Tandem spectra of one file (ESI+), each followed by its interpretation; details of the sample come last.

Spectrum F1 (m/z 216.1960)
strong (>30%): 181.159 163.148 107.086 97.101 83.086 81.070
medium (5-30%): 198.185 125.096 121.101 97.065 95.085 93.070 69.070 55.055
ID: Composition C12H26NO2+; not identified further. RT 170 s.
Peaks:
  55.055 = C4H7+
  69.070 = C5H9+
  81.070 = C6H9+
  83.086 = C6H11+
  93.070 = C7H9+
  95.085 = C7H11+
  97.065 = C6H9O+
  97.101 = C7H13+
  107.086 = C8H11+
  121.101 = C9H13+
  163.148 = C12H19+
  181.159 = C12H21O+
  198.185 = C12H24NO+

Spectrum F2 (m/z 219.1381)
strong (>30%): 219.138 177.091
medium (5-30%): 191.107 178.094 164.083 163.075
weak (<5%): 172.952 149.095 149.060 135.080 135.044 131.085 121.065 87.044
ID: Composition C14H19O2+; not identified further. RT 172 s.
Peaks:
  149.095 = C10H13O+
  163.075 = C10H11O2+
  164.083 = C10H12O2+•
  177.091 = C11H13O2+
  191.107 = C12H15O2+
  219.138 = precursor
Chance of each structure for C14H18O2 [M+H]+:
  0.06 2,2,7,7-tetramethyl-3,6-dihydrofuro[3,2-g][1]benzofuran, CC1(C)Cc2ccc3c(c2O1)OC(C)(C)C3
  0.05 3,8-dimethyl-2,3,4,7,8,9-hexahydropyrano[2,3-g]chromene, CC1COc2cc3c(cc2C1)OCC(C)C3
  0.04 2,2-dimethyl-7-(2-methylprop-2-enoxy)-3H-1-benzofuran, C=C(C)COc1cccc2c1OC(C)(C)C2
  0.85 other

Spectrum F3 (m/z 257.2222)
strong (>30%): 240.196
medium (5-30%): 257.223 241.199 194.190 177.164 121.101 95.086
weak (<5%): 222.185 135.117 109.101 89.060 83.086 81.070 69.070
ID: Ion C14H29N2O2+, likely [M+H]+ of C14H28N2O2; structure open. Class: Fatty Acyls. RT 173 s.
Peaks:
  95.086 = C7H11+
  121.101 = C9H13+
  177.164 = C13H21+
  194.190 = C13H24N+
  240.196 = C14H26NO2+
  257.223 = precursor
Chance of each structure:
  0.44 tetradecanediamide, NC(=O)CCCCCCCCCCCCC(N)=O as [M+H]+
  0.07 13-cyanotridecanoic acid, N#CCCCCCCCCCCCCC(=O)O as [M+NH4]+
  0.49 other

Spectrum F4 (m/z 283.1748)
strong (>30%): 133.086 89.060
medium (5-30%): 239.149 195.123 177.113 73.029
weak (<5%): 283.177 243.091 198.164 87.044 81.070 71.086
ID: Neutral formula C12H26O7 ([M+H]+); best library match Hexaethylene glycol, SMILES OCCOCCOCCOCCOCCOCCO. Class: Organooxygen compounds. RT 175 s.
Peaks:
  87.044 = C4H7O2+
  89.060 = C4H9O2+ (*CCOCCO)
  133.086 = C6H13O3+ (*CCOCCOCCO)
  195.123 = C8H19O5+ (*OCCOCCOCCOCCO)
  239.149 = C10H23O6+
  283.177 = precursor

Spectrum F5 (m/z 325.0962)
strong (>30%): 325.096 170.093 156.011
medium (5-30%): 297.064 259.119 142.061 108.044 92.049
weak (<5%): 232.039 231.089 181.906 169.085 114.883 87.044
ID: Ion C13H17N4O4S+, likely [M+H]+ of C13H16N4O4S; structure open. Class: Benzene and substituted derivatives. RT 175 s.
Peaks:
  92.049 = C6H6N+
  108.044 = C6H6NO+
  142.061 = C5H8N3O2+
  156.011 = C6H6NO2S+
  170.093 = C7H12N3O2+
  231.089 = C11H11N4O2+
  259.119 = C13H15N4O2+
  297.064 = C11H13N4O4S+
  325.096 = precursor
Chance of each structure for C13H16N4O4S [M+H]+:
  0.09 CCOc1nc(NS(=O)(=O)c2ccc(N)cc2)cc(OC)n1 (in silico)
  0.05 CCOc1cc(NS(=O)(=O)c2ccc(N)cc2)nc(OC)n1 (in silico)
  0.03 CCOc1cc(OC)nc(NS(=O)(=O)c2ccc(N)cc2)n1 (in silico)
  0.83 other

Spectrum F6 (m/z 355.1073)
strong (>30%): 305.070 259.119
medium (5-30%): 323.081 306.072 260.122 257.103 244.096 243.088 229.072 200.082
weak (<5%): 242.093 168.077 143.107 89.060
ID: Ion C14H19N4O5S+, likely [M+H]+ of C14H18N4O5S; structure open. RT 176 s.
Peaks:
  89.060 = C4H9O2+
  143.107 = C8H15O2+
  168.077 = C7H10N3O2+
  200.082 = C11H10N3O+
  229.072 = C11H9N4O2+
  242.093 = C13H12N3O2+
  243.088 = C12H11N4O2+
  244.096 = C12H12N4O2+•
  257.103 = C13H13N4O2+
  259.119 = C13H15N4O2+
  305.070 = C13H13N4O3S+
  323.081 = C13H15N4O4S+

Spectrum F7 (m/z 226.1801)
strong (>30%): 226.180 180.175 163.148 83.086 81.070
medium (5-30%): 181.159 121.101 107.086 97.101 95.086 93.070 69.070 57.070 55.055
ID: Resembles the [M+H-H2O]+ spectrum of FA 13:1;O2 (m/z 227.1642); the precursor differs by +HN -O. Ion formula C13H24NO2+. Most simply O replaced by NH (such as acid to amide), position undetermined. The formula is firmer than the structure. RT 180 s.
Peaks:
  55.055 = C4H7+
  57.070 = C4H9+
  69.070 = C5H9+
  81.070 = C6H9+
  83.086 = C6H11+
  93.070 = C7H9+
  95.086 = C7H11+
  97.101 = C7H13+
  107.086 = C8H11+
  121.101 = C9H13+
  163.148 = C12H19+
  180.175 = C12H22N+
  181.159 = C12H21O+
  226.180 = precursor

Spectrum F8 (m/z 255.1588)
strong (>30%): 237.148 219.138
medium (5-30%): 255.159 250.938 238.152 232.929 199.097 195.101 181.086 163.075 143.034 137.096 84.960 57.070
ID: Ion C14H23O4+, likely [M+H]+ of C14H22O4; structure open. RT 184 s.
Peaks:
  57.070 = C4H9+
  137.096 = C9H13O+
  143.034 = C6H7O4+
  181.086 = C10H13O3+
  195.101 = C11H15O3+
  199.097 = C10H15O4+
  219.138 = C14H19O2+
  237.148 = C14H21O3+
  255.159 = precursor
Chance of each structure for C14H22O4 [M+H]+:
  0.11 CC(C)CCC(=O)C1=C(O)C(CC(C)C)OC1=O
  0.10 CC(C)CCC1OC(=O)C(C(=O)CC(C)C)=C1O
  0.79 other

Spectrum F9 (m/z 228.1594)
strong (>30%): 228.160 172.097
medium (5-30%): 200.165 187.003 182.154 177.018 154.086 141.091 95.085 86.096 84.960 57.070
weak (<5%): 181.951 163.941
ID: Composition C12H22NO3+; not identified further. RT 185 s.
Peaks:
  57.070 = C4H9+
  86.096 = C5H12N+
  95.085 = C7H11+
  141.091 = C8H13O2+
  154.086 = C8H12NO2+
  172.097 = C8H14NO3+
  182.154 = C11H20NO+
  200.165 = C11H22NO2+
  228.160 = precursor

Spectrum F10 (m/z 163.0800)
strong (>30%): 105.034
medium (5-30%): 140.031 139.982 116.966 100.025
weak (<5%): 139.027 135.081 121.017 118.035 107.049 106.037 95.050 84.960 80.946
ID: Not annotated. RT 185 s.

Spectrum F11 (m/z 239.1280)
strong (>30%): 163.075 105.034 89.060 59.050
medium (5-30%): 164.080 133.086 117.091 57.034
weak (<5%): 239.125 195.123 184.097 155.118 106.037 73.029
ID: Ion C13H19O4+, likely [M+H]+ of C13H18O4; structure open. RT 185 s.
Peaks:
  57.034 = C3H5O+
  59.050 = C3H7O+
  73.029 = C3H5O2+
  89.060 = C4H9O2+
  105.034 = C7H5O+
  117.091 = C6H13O2+
  133.086 = C6H13O3+
  163.075 = C10H11O2+
  239.125 = precursor
Chance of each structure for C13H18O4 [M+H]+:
  0.14 2-[2-(2-methoxyethoxy)ethoxy]-1-phenylethanone, COCCOCCOCC(=O)c1ccccc1
  0.09 1-(2-hydroxypropoxy)propan-2-yl benzoate, CC(O)COCC(C)OC(=O)c1ccccc1
  0.77 other

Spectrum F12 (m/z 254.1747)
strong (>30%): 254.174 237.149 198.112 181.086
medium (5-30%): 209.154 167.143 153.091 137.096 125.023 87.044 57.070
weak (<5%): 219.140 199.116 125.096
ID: Composition C14H24NO3+; not identified further. RT 187 s.
Peaks:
  57.070 = C4H9+
  87.044 = C4H7O2+
  125.023 = C6H5O3+
  137.096 = C9H13O+
  153.091 = C9H13O2+
  167.143 = C11H19O+
  181.086 = C10H13O3+
  198.112 = C10H16NO3+
  209.154 = C13H21O2+
  237.149 = C14H21O3+
  254.174 = precursor

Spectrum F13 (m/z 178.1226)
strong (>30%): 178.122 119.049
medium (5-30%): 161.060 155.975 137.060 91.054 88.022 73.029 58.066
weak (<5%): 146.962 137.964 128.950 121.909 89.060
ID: Composition C11H16NO+; not identified further. RT 190 s.
Peaks:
  58.066 = C3H8N+
  91.054 = C7H7+
  119.049 = C8H7O+
  178.122 = precursor
Chance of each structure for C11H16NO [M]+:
  0.40 trimethyl(phenacyl)azanium, C[N+](C)(C)CC(=O)c1ccccc1
  0.14 (2-formylphenyl)methyl-trimethylazanium, C[N+](C)(C)Cc1ccccc1C=O
  0.10 (3-formylphenyl)methyl-trimethylazanium, C[N+](C)(C)Cc1cccc(C=O)c1
  0.03 (4-formylphenyl)methyl-trimethylazanium, C[N+](C)(C)Cc1ccc(C=O)cc1
  0.33 other

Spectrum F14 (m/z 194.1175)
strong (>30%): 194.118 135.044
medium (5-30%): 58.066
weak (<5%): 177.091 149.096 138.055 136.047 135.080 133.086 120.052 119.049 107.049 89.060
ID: Ion C11H16NO2+, likely [M]+ of C11H16NO2; structure open. RT 191 s.
Peaks:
  58.066 = C3H8N+
  107.049 = C7H7O+
  135.044 = C8H7O2+
  194.118 = precursor
Chance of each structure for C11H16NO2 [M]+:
  0.57 (4-carboxyphenyl)methyl-trimethylazanium, C[N+](C)(C)Cc1ccc(C(=O)O)cc1
  0.06 (3-carboxyphenyl)methyl-trimethylazanium, C[N+](C)(C)Cc1cccc(C(=O)O)c1
  0.37 other

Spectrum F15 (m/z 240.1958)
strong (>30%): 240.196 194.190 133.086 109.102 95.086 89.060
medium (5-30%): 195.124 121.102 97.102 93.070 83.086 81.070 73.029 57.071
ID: Composition C14H26NO2+; not identified further. RT 195 s.
Peaks:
  57.071 = C4H9+
  73.029 = C3H5O2+
  81.070 = C6H9+
  83.086 = C6H11+
  93.070 = C7H9+
  95.086 = C7H11+
  97.102 = C7H13+
  109.102 = C8H13+
  121.102 = C9H13+
  194.190 = C13H24N+
  240.196 = precursor

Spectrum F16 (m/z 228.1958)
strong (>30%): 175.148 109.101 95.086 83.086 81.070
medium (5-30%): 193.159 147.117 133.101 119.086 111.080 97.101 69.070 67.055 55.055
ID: Composition C13H26NO2+; not identified further. Class: Fatty Acyls. RT 198 s.
Peaks:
  55.055 = C4H7+
  67.055 = C5H7+
  69.070 = C5H9+
  81.070 = C6H9+
  83.086 = C6H11+
  95.086 = C7H11+
  97.101 = C7H13+
  109.101 = C8H13+
  111.080 = C7H11O+
  119.086 = C9H11+
  133.101 = C10H13+
  147.117 = C11H15+
  175.148 = C13H19+
  193.159 = C13H21O+

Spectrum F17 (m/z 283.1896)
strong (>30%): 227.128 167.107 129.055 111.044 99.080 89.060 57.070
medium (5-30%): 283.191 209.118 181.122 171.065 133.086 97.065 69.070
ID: Composition C16H27O4+; not identified further. RT 199 s.
Peaks:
  57.070 = C4H9+
  69.070 = C5H9+
  97.065 = C6H9O+
  99.080 = C6H11O+
  111.044 = C6H7O2+
  129.055 = C6H9O3+
  167.107 = C10H15O2+
  171.065 = C8H11O4+
  181.122 = C11H17O2+
  209.118 = C12H17O3+
  227.128 = C12H19O4+
  283.191 = precursor

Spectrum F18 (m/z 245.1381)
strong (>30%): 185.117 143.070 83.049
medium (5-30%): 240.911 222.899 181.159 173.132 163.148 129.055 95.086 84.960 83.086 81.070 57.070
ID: Ion C12H21O5+, likely [M+H]+ of C12H20O5; structure open. RT 204 s.
Peaks:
  57.070 = C4H9+
  81.070 = C6H9+
  83.049 = C5H7O+
  83.086 = C6H11+
  95.086 = C7H11+
  129.055 = C6H9O3+
  143.070 = C7H11O3+
  185.117 = C10H17O3+

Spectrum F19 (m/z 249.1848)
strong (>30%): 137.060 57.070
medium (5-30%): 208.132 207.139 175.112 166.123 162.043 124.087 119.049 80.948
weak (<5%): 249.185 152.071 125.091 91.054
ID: Ion C16H25O2+, likely [M+H]+ of C16H24O2; structure open. RT 205 s.
Peaks:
  57.070 = C4H9+
  119.049 = C8H7O+
  137.060 = C8H9O2+
  175.112 = C12H15O+
  249.185 = precursor

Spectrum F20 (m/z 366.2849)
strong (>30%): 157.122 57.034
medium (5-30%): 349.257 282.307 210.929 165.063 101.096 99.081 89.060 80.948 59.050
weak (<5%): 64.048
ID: Ion C18H40NO6+, likely [M+NH4]+ of C18H36O6; structure open. RT 206 s.
Peaks:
  57.034 = C3H5O+
  59.050 = C3H7O+
  89.060 = C4H9O2+
  99.081 = C6H11O+
  101.096 = C6H13O+
  157.122 = C9H17O2+
  349.257 = C18H37O6+
Chance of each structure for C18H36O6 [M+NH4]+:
  0.38 C=CCOCC(C)OCC(C)OCC(C)OCC(C)OCC(C)O
  0.17 C=CCOC(C)COC(C)COC(C)COC(C)COC(C)CO
  0.16 CC1COC(C)COC(C)COC(C)COC(C)COC(C)CO1
  0.29 other

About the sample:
Source given for the study: environmental samples
Mass spectrometer: Q Exactive
Preparation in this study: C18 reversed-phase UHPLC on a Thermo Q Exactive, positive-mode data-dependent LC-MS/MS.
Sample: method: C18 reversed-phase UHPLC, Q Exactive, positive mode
Study: EMP 500 Metabolomics
